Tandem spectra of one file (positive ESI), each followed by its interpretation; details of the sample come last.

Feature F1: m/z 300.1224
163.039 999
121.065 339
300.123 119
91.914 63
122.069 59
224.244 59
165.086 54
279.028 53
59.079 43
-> Composition C17H18NO4+; not identified further. Likely class: Cinnamic acids and derivatives. Retention 3.3 min.
Peak formulas, by exact mass: 121.065 C8H9O+ | 163.039 C9H7O3+ | 300.123 precursor

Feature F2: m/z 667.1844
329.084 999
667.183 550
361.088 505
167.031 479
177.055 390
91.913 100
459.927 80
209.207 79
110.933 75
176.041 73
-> Ion C28H36NaO17+, likely [M+Na]+ of C28H36O17; structure open. Likely class: Carboxylic acids and derivatives. Retention 3.3 min.
Peak formulas, by exact mass: 167.031 C6H8NaO4+ | 177.055 C10H9O3+ | 329.084 C12H18NaO9+ | 361.088 C16H18NaO8+ | 667.183 precursor

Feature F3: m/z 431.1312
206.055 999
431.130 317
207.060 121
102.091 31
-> Ion C20H24NaO9+, likely [M+Na]+ of C20H24O9; structure open. Retention 3.1 min.
Peak formulas, by exact mass: 206.055 C9H11NaO4+• | 431.130 precursor
Chance of each structure for C20H24O9 [M+Na]+: COc1cc(C(=O)C(CO)Oc2c(OC)cc(CO)cc2OC)cc(OC)c1O (in silico): 0.14 | none of these: 0.86

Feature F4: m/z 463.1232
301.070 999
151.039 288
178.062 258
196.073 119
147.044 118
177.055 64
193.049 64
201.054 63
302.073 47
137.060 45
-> Composition C22H23O11+; not identified further. Likely class: Flavonoids. Retention 3.4 min.
Peak formulas, by exact mass: 137.060 C8H9O2+ | 147.044 C9H7O2+ | 151.039 C8H7O3+ | 177.055 C10H9O3+ | 178.062 C10H10O3+• | 193.049 C10H9O4+ | 196.073 C10H12O4+• | 201.054 C12H9O3+ | 301.070 C16H13O6+

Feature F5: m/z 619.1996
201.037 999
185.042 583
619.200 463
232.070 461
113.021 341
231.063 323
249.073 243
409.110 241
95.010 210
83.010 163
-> Ion C28H36NaO14+, likely [M+Na]+ of C28H36O14; structure open. Retention 3.1 min.
Peak formulas, by exact mass: 83.010 C2H4NaO2+ | 95.010 C3H4NaO2+ | 113.021 C3H6NaO3+ | 185.042 C6H10NaO5+ | 201.037 C6H10NaO6+ | 231.063 C11H12NaO4+ | 232.070 C11H13NaO4+• | 249.073 C11H14NaO5+ | 409.110 C17H22NaO10+ | 619.200 precursor

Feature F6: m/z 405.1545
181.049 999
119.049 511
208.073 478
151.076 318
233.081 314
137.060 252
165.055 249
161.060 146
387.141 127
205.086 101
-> Ion C21H25O8+, likely [M+H]+ of C21H24O8; structure open. Retention 3.4 min.
Peak formulas, by exact mass: 119.049 C8H7O+ | 137.060 C8H9O2+ | 151.076 C9H11O2+ | 161.060 C10H9O2+ | 165.055 C9H9O3+ | 181.049 C9H9O4+ | 205.086 C12H13O3+ | 208.073 C11H12O4+• | 233.081 C13H13O4+
Chance of each structure for C21H24O8 [M+H]+: COc1cc(C=CCO)ccc1OC(CO)C(=O)c1cc(OC)c(O)c(OC)c1 (in silico): 0.14 | none of these: 0.86

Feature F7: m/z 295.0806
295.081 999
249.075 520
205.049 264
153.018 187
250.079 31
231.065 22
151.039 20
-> Composition C14H15O7+; not identified further. Retention 3.2 min.
Peak formulas, by exact mass: 153.018 C7H5O4+ | 205.049 C11H9O4+ (C3H6O3 lost) | 231.065 C13H11O4+ (CH2O2 + H2O lost) | 249.075 C13H13O5+ (CH2O2 lost) | 295.081 precursor

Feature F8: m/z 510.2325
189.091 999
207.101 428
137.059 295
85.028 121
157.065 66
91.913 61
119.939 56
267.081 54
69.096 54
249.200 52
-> Ion C25H36NO10+, likely [M+NH4]+ of C25H32O10; structure open. Retention 3.2 min.
Peak formulas, by exact mass: 85.028 C4H5O2+ | 137.059 C8H9O2+ | 157.065 C11H9O+ | 189.091 C12H13O2+ | 207.101 C12H15O3+ | 267.081 C20H11O+
Chance of each structure for C25H32O10 [M+NH4]+: COc1cc(C2c3cc(O)ccc3CC(CO)C2COC2OC(CO)C(O)C(O)C2O)ccc1O: 0.06 | Schizandriside, COc1cc(C2c3cc(O)c(OC)cc3CC(CO)C2COC2OCC(O)C(O)C2O)ccc1O: 0.04 | none of these: 0.90

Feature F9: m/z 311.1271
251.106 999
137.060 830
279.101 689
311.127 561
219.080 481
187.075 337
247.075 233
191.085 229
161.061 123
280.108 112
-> Composition C19H19O4+; not identified further. Retention 3.2 min.
Peak formulas, by exact mass: 137.060 C8H9O2+ | 161.061 C10H9O2+ | 187.075 C12H11O2+ | 191.085 C15H11+ | 219.080 C16H11O+ (C3H8O3 lost) | 247.075 C17H11O2+ (C2H8O2 lost) | 251.106 C17H15O2+ (C2H4O2 lost) | 279.101 C18H15O3+ (CH4O lost) | 311.127 precursor

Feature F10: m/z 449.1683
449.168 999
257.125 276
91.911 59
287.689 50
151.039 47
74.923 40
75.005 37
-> Ion C23H26N2NaO6+, likely [M+Na]+ of C23H26N2O6; structure open. Another ion of the same compound would help confirm this. Retention 3.5 min.
Peak formulas, by exact mass: 151.039 C8H7O3+ | 257.125 C13H18N2NaO2+ | 449.168 precursor

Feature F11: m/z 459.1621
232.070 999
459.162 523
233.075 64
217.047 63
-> Ion C22H28NaO9+, likely [M+Na]+ of C22H28O9; structure open. Retention 3.3 min.
Peak formulas, by exact mass: 217.047 C10H10NaO4+ | 232.070 C11H13NaO4+• | 459.162 precursor
Chance of each structure for C22H28O9 [M+Na]+: COc1cc(C(O)C(CO)Oc2c(OC)cc(C=CCO)cc2OC)cc(OC)c1O: 0.49 | none of these: 0.51

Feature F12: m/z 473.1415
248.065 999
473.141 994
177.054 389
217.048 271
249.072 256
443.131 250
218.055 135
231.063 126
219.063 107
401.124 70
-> Composition C22H26NaO10+; not identified further. Likely class: Organooxygen compounds. Retention 3.3 min.
Peak formulas, by exact mass: 177.054 C10H9O3+ | 217.048 C10H10NaO4+ | 218.055 C10H11NaO4+• | 219.063 C10H12NaO4+ | 231.063 C11H12NaO4+ | 248.065 C11H13NaO5+• | 401.124 C21H21O8+ (CH5NaO2 lost) | 443.131 C21H24NaO9+ (CH2O lost) | 473.141 precursor

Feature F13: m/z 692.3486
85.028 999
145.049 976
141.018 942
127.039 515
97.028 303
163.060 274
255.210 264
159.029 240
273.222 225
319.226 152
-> Ion C32H54NO15+, likely [M+NH4]+ of C32H50O15; structure open. Retention 3.4 min.
Peak formulas, by exact mass: 85.028 C4H5O2+ | 97.028 C5H5O2+ | 127.039 C6H7O3+ | 141.018 C6H5O4+ | 145.049 C6H9O4+ | 159.029 C6H7O5+ | 163.060 C6H11O5+ | 255.210 C19H27+ | 273.222 C19H29O+ | 319.226 C20H31O3+

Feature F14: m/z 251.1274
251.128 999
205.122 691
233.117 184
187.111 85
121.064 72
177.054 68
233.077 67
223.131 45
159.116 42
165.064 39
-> Ion C14H19O4+, likely [M+H]+ of C14H18O4; structure open. Retention 3.2 min.
Peak formulas, by exact mass: 121.064 C8H9O+ | 159.116 C12H15+ (C2H4O4 lost) | 177.054 C10H9O3+ (C4H10O lost) | 187.111 C13H15O+ (CH2O2 + H2O lost) | 205.122 C13H17O2+ (CH2O2 lost) | 233.117 C14H17O3+ (H2O lost) | 251.128 precursor
Chance of each structure for C14H18O4 [M+H]+: Trolox, Cc1c(C)c2c(c(C)c1O)CCC(C)(C(=O)O)O2: 0.20 | none of these: 0.80

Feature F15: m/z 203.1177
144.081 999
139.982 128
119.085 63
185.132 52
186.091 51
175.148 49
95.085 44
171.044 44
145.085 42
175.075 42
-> Ion C12H15N2O+, likely [M+H]+ of C12H14N2O; structure open. Likely class: Indoles and derivatives. Retention 3.3 min.
Peak formulas, by exact mass: 95.085 C7H11+ | 119.085 C9H11+ (C3H4N2O lost) | 144.081 C10H10N+ (C2H5NO lost) | 186.091 C12H12NO+ (NH3 lost)
Chance of each structure for C12H14N2O [M+H]+: N-Acetyltryptamine, CC(=O)NCCc1c[nH]c2ccccc12: 0.19 | none of these: 0.81

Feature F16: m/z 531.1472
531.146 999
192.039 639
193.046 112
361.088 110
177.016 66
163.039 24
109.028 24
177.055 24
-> Ion C24H28NaO12+, likely [M+Na]+ of C24H28O12; structure open. Retention 3.3 min.
Peak formulas, by exact mass: 177.016 C7H6NaO4+ | 192.039 C8H9NaO4+• | 193.046 C8H10NaO4+ | 361.088 C16H18NaO8+ | 531.146 precursor
Chance of each structure for C24H28O12 [M+Na]+: COc1cc(C=CC(=O)OCC2OC(Oc3c(OC)cc(O)cc3OC)C(O)C(O)C2O)ccc1O (in silico): 0.16 | none of these: 0.84

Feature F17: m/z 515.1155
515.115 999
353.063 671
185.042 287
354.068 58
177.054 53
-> Ion C23H24NaO12+, likely [M+Na]+ of C23H24O12; structure open. Retention 3.2 min.
Peak formulas, by exact mass: 177.054 C10H9O3+ | 185.042 C6H10NaO5+ | 353.063 C17H14NaO7+ | 515.115 precursor

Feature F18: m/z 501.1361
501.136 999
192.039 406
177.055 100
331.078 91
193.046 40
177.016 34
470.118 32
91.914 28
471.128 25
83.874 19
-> Ion C23H26NaO11+, likely [M+Na]+ of C23H26O11; structure open. Retention 3.2 min.
Peak formulas, by exact mass: 177.016 C7H6NaO4+ | 177.055 C10H9O3+ | 192.039 C8H9NaO4+• | 331.078 C15H16NaO7+ | 501.136 precursor

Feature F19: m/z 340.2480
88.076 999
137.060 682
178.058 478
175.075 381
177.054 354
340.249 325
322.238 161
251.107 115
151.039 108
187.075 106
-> Composition C19H34NO4+; not identified further. Retention 3.2 min.
Peak formulas, by exact mass: 88.076 C4H10NO+ | 137.060 C8H9O2+ | 151.039 C8H7O3+ | 175.075 C11H11O2+ | 177.054 C10H9O3+ | 187.075 C12H11O2+ | 322.238 C19H32NO3+ (H2O lost) | 340.249 precursor

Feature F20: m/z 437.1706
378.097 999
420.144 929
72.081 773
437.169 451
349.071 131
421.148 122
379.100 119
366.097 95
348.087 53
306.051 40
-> Tentative composition C24H25N2O6+. Retention 3.4 min.
Peak formulas, by exact mass: 72.081 C4H10N+ | 348.087 C20H14NO5+ (C4H11NO lost) | 349.071 C20H13O6+ (C4H12N2 lost) | 366.097 C20H16NO6+ (C4H9N lost) | 378.097 C21H16NO6+ (C3H9N lost) | 420.144 C24H22NO6+ (NH3 lost) | 437.169 precursor

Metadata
Source given for the study: C57BL/6N
Instrument: Q Exactive
Preparation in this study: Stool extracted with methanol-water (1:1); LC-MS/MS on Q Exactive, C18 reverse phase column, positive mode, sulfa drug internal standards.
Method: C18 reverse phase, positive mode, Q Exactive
Extract: methanol-water (1:1)
Latitude and longitude as deposited: 42.06 N, 87.67 W
Time: surgery
Material: rodent bedding
Study: ONR Primary - Stool
MassIVE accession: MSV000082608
